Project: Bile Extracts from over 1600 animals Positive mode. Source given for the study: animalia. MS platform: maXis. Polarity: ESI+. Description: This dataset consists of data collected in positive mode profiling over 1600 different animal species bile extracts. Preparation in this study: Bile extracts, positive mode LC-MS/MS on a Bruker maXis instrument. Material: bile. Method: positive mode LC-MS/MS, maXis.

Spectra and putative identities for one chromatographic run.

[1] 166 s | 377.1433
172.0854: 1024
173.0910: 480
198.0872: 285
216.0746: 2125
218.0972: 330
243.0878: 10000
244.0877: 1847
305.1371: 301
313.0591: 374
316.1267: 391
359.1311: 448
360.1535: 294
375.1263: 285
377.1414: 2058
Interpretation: Best structure, with high confidence: Riboflavin, Cc1cc2nc3c(=O)[nH]c(=O)nc-3n(CC(O)C(O)C(O)CO)c2cc1C (C17H20N4O6, [M+H]+). Likely class: Pteridines and derivatives.
Peaks:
  172.0854 = C10H10N3+
  244.0877 = C16H10N3+
  377.1414 = C17H21N4O6+ (precursor)
Structure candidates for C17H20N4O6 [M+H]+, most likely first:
  92% Riboflavin, Cc1cc2nc3c(=O)[nH]c(=O)nc-3n(CC(O)C(O)C(O)CO)c2cc1C
  8% other

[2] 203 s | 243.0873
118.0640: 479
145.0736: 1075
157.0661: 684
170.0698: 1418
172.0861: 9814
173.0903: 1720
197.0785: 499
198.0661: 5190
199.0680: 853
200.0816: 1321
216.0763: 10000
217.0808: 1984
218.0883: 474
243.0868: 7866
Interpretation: Putatively lumichrome (C12H10N4O2, [M+H]+): Cc1cc2nc3[nH]c(=O)[nH]c(=O)c3nc2cc1C.
Peaks:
  118.0640 = C8H8N+
  170.0698 = C10H8N3+
  172.0861 = C10H10N3+
  198.0661 = C11H8N3O+
  200.0816 = C11H10N3O+
  216.0763 = C11H10N3O2+
  243.0868 = C12H11N4O2+ (precursor)

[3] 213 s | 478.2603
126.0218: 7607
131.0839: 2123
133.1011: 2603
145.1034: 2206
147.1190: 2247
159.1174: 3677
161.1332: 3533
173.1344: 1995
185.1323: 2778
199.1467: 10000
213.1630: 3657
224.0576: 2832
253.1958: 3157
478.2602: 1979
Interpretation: Composition C26H40NO5S+; not identified further. Likely class: Steroids and steroid derivatives.
Peaks:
  126.0218 = C2H8NO3S+
  131.0839 = C10H11+
  133.1011 = C10H13+
  145.1034 = C8H17S+
  147.1190 = C8H19S+
  159.1174 = C12H15+
  161.1332 = C12H17+
  173.1344 = C10H21S+
  185.1323 = C14H17+
  199.1467 = C15H19+
  213.1630 = C16H21+
  224.0576 = C7H14NO5S+
  478.2602 = C26H40NO5S+ (precursor)

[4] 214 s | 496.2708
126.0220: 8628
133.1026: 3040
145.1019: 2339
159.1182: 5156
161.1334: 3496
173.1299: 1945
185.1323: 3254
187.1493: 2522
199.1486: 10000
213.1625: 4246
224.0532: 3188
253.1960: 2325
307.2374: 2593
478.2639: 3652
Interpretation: Composition C26H42NO6S+; not identified further. Likely class: Steroids and steroid derivatives.
Peaks:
  126.0220 = C2H8NO3S+
  133.1026 = C10H13+
  145.1019 = C11H13+
  159.1182 = C12H15+
  161.1334 = C12H17+
  185.1323 = C14H17+
  187.1493 = C14H19+
  199.1486 = C15H19+
  213.1625 = C16H21+
  478.2639 = C26H40NO5S+

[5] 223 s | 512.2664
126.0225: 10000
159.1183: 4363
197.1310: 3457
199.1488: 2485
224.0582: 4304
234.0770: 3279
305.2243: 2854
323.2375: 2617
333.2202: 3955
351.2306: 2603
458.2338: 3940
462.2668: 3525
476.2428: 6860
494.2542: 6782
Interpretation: Composition C26H42NO7S+; not identified further. Likely class: Steroids and steroid derivatives.
Peaks:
  126.0225 = C2H8NO3S+
  197.1310 = C15H17+
  199.1488 = C15H19+
  224.0582 = C7H14NO5S+
  305.2243 = C23H29+
  333.2202 = C24H29O+
  351.2306 = C24H31O2+
  458.2338 = C26H36NO4S+
  476.2428 = C26H38NO5S+
  494.2542 = C26H40NO6S+

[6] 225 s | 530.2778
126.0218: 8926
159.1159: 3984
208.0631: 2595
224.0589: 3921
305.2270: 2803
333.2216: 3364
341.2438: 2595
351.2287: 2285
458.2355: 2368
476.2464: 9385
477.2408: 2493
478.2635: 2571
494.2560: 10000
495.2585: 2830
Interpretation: Composition C26H44NO8S+; not identified further. Likely class: Steroids and steroid derivatives.
Peaks:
  126.0218 = C2H8NO3S+
  159.1159 = C12H15+
  208.0631 = C7H14NO4S+
  224.0589 = C7H14NO5S+
  341.2438 = C23H33O2+
  351.2287 = C24H31O2+
  458.2355 = C26H36NO4S+
  476.2464 = C26H38NO5S+
  494.2560 = C26H40NO6S+
Structure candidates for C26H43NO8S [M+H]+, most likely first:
  21% CC(C=CC(=O)NCCS(=O)(=O)O)C1CCC2C3C(O)C(O)C4CC(O)CCC4(C)C3CC(O)C12C
  8% CC(CC(O)C(=O)NCCS(=O)(=O)O)C1C=CC2C3C(O)CC4CC(O)CCC4(C)C3CC(O)C12C (in silico)
  71% other

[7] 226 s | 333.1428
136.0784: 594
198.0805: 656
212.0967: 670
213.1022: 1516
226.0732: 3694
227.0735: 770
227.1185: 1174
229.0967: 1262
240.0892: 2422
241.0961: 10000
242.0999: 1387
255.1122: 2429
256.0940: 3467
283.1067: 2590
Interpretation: C17H21N2O5+; most likely C17H20N2O5 as [M+H]+. No structure assigned.
Peaks:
  213.1022 = C13H13N2O+
  227.1185 = C14H15N2O+
  229.0967 = C13H13N2O2+
  241.0961 = C14H13N2O2+
  255.1122 = C15H15N2O2+
  283.1067 = C16H15N2O3+

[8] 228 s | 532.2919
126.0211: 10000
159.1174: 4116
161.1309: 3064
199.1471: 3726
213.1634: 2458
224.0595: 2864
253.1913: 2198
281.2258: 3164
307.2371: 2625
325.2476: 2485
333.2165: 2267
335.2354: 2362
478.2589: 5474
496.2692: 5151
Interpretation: C26H46NO8S+; most likely C26H45NO8S as [M+H]+. No structure assigned. Likely class: Steroids and steroid derivatives.
Peaks:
  126.0211 = C2H8NO3S+
  159.1174 = C12H15+
  161.1309 = C12H17+
  199.1471 = C15H19+
  213.1634 = C16H21+
  224.0595 = C7H14NO5S+
  281.2258 = C21H29+
  335.2354 = C24H31O+
  496.2692 = C26H42NO6S+
Structure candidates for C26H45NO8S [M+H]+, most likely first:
  19% CC(CC(O)C(=O)NCCS(=O)(=O)O)C1CCC2C3C(O)C(O)C4CC(O)CCC4(C)C3CCC12C (in silico)
  7% CC(CC(O)C(=O)NCCS(=O)(=O)O)C1CC(O)C2C3C(O)CC4CC(O)CCC4(C)C3CCC12C
  74% other

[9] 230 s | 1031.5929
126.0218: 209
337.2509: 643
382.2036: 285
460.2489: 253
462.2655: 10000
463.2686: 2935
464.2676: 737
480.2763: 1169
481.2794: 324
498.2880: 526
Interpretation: Composition C52H91N2O14S2+; not identified further.
Structure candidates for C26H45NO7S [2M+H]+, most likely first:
  30% Taurocholic acid, CC(CCC(=O)NCCS(=O)(=O)O)C1CCC2C3C(O)CC4CC(O)CCC4(C)C3CC(O)C12C
  3% CC1CC(O)CC2CC(O)C3C(CC(O)C4(C)C(C(C)CCC(=O)NCCS(=O)(=O)O)CCC34)C12
  67% other

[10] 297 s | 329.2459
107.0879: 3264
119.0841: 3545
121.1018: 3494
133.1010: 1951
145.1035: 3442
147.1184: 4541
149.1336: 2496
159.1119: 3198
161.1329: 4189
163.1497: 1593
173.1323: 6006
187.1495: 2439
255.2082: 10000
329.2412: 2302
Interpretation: Composition C22H33O2+; not identified further. Likely class: Steroids and steroid derivatives.
Peaks:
  119.0841 = C9H11+
  121.1018 = C9H13+
  133.1010 = C10H13+
  149.1336 = C11H17+
  161.1329 = C12H17+
  173.1323 = C13H17+
  187.1495 = C14H19+
  255.2082 = C19H27+

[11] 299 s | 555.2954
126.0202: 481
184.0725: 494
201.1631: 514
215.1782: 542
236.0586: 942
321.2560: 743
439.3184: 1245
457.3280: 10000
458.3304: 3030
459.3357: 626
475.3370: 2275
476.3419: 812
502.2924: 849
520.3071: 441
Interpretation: C27H48NaO8S+; most likely C27H48O8S as [M+Na]+. No structure assigned.
Peaks:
  439.3184 = C24H48NaO3S+
  457.3280 = C27H46NaO4+
  475.3370 = C27H48NaO5+
Structure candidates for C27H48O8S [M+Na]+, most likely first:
  7% CC(CO)C(CCC(C)C1CCC2C3C(O)CC4CC(O)CCC4(C)C3CC(O)C12C)OS(=O)(=O)O (in silico)
  3% CC(CCCC(CO)CO)C1CCC2C3C(O)CC4CC(OS(=O)(=O)O)CCC4(C)C3CC(O)C12C
  90% other

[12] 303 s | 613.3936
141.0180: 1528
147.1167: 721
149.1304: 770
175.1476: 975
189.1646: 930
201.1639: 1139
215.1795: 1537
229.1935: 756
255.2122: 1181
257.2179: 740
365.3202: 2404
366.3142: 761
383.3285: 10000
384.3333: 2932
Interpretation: C33H57O10+; most likely C33H56O10 as [M+H]+. No structure assigned. Likely class: Steroids and steroid derivatives.
Peaks:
  141.0180 = C6H5O4+
  147.1167 = C11H15+
  175.1476 = C13H19+
  189.1646 = C14H21+
  201.1639 = C15H21+
  215.1795 = C16H23+
  229.1935 = C17H25+
  255.2122 = C19H27+
  383.3285 = C27H43O+
